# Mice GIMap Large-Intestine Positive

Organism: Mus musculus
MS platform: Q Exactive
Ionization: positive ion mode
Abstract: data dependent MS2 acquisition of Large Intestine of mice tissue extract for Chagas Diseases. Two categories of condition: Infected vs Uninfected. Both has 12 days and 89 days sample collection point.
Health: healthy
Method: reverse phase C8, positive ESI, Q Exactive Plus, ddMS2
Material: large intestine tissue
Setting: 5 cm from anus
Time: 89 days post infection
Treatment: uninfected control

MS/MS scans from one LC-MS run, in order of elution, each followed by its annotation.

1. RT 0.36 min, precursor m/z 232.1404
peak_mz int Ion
85.0284 1.000 C4H5O2+
70.0652 0.246 C4H8N+
116.0705 0.123 C5H10NO2+
84.0808 0.114 C5H10N+
72.0808 0.092 C4H10N+
158.0923 0.084 C6H12N3O2+ (loss of C2H6N2O)
173.0784 0.081
60.0810 0.079 C3H10N+
100.0504 0.076 C3H6N3O+
60.0558 0.062
175.1188 0.061 C6H15N4O2+ (loss of C2H3NO)
115.0865 0.053 C5H11N2O+
215.1097 0.051
112.0869 0.045 C5H10N3+
60.0446 0.039
173.0909 0.038
129.1021 0.037
172.1081 0.030
144.1019 0.022
84.0444 0.021
71.0491 0.021
86.0964 0.019
-> C8H18N5O3+; most likely C8H17N5O3 as [M+H]+. No structure assigned. Likely class: Carboxylic acids and derivatives. (p = 0.96).
Chance of each structure for C8H17N5O3 [M+H]+: Gly-Arg, N=C(N)NCCCC(NC(=O)CN)C(=O)O 47%; Arginylglycine, N=C(N)NCCCC(N)C(=O)NCC(=O)O 4%; something else 49%

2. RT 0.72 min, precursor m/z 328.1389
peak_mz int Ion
70.0652 1.000 C4H8N+
310.1283 0.732 C15H20NO6+ (loss of H2O)
230.0202 0.503
84.0808 0.489 C5H10N+
120.0807 0.442 C8H10N+
110.0713 0.317
150.0551 0.287 C8H8NO2+
292.1178 0.286 C15H18NO5+ (loss of 2 H2O)
132.0807 0.271 C9H10N+
72.0809 0.256 C4H10N+
129.1024 0.219
86.0964 0.199 C5H12N+
184.0738 0.169 C9H12O4+•
264.1236 0.161 C14H18NO4+ (loss of CH2O2 + H2O)
84.0444 0.158 C4H6NO+
155.9826 0.154
200.0099 0.124
116.0705 0.119 C5H10NO2+
104.1069 0.107 C5H14NO+
169.9994 0.092
166.0862 0.057 C9H12NO2+
185.0917 0.050
-> Tentative composition C15H22NO7+. (p = 0.84)

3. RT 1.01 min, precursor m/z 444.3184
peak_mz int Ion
72.0808 1.000 C4H10N+
444.3201 0.675 C21H42N5O5+ (precursor)
84.0808 0.373 C5H10N+
171.1491 0.320 C9H19N2O+
147.1128 0.256 C6H15N2O2+
129.1022 0.246 C6H13N2O+
70.0652 0.223 C4H8N+
246.1815 0.191 C11H24N3O3+
130.0862 0.189 C6H12NO2+
199.1443 0.166 C10H19N2O2+
55.0546 0.080 C4H7+
86.0964 0.065 C5H12N+
152.0565 0.062 C5H6N5O+
244.1668 0.043
84.0446 0.037
56.0499 0.016
228.1720 0.016
60.0448 0.014
74.0602 0.013
345.2517 0.012
110.0716 0.011
173.1300 0.011
-> C21H42N5O5+; most likely C21H41N5O5 as [M+H]+. No structure assigned. Likely class: Polypeptides. (p = 0.97).
Chance of each structure for C21H41N5O5 [M+H]+: CC(C)C(N)C(=O)NC(C(=O)NC(C(=O)NC(CCCCN)C(=O)O)C(C)C)C(C)C (in silico) 16%; something else 84%

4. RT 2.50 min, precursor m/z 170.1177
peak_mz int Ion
97.1012 1.000 C7H13+ (loss of C2H3NO2)
55.0546 0.889 C4H7+
107.0855 0.880 C8H11+ (loss of CH5NO2)
83.0855 0.806 C6H11+ (loss of C3H5NO2)
125.0961 0.786 C8H13O+ (loss of CH3NO)
79.0543 0.607 C6H7+ (loss of C3H9NO2)
170.1177 0.532 C9H16NO2+ (precursor)
124.1121 0.495 C8H14N+ (loss of CH2O2)
93.0574 0.368 C6H7N+•
135.0805 0.339 C9H11O+ (loss of H2O + NH3)
142.1227 0.331 C8H16NO+ (loss of CO)
67.0544 0.325 C5H7+
57.0702 0.312 C4H9+
81.0699 0.242 C6H9+ (loss of C3H7NO2)
92.0494 0.230 C6H6N+ (loss of C3H10O2)
152.1068 0.205 C9H14NO+ (loss of H2O)
100.1122 0.191 C6H14N+ (loss of C3H2O2)
93.0698 0.179 C7H9+ (loss of C2H7NO2)
86.0601 0.177 C4H8NO+ (loss of C5H8O)
55.0182 0.155 C3H3O+
149.0123 0.136
109.1011 0.133 C8H13+ (loss of CH3NO2)
-> Ion formula C9H16NO2+; adduct and structure open. (p = 1.00)

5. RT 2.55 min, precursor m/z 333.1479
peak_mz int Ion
333.1478 1.000 C14H25N2O5S+ (precursor)
212.1104 0.311 C11H18NOS+
86.0059 0.195 C3H4NS+
109.1012 0.159 C8H13+
137.0961 0.155 C9H13O+
116.0165 0.152 C4H6NOS+
97.0107 0.148 C5H5S+
230.1206 0.146 C11H20NO2S+
177.0329 0.134
298.1107 0.125 C14H20NO4S+ (loss of H2O + NH3)
230.1393 0.123 C11H20NO4+
240.1052 0.111 C12H18NO2S+ (loss of C2H7NO3)
67.0544 0.107 C5H7+
86.0965 0.098 C5H12N+
95.0855 0.094 C7H11+
154.1226 0.089 C9H16NO+
70.0652 0.088 C4H8N+
169.0680 0.084 C9H13OS+
184.1332 0.083 C10H18NO2+
93.0699 0.082 C7H9+
172.1331 0.081 C9H18NO2+
162.0220 0.080 C5H8NO3S+
-> Ion formula C14H25N2O5S+; adduct and structure open. Likely class: Carboxylic acids and derivatives. (p = 0.96)
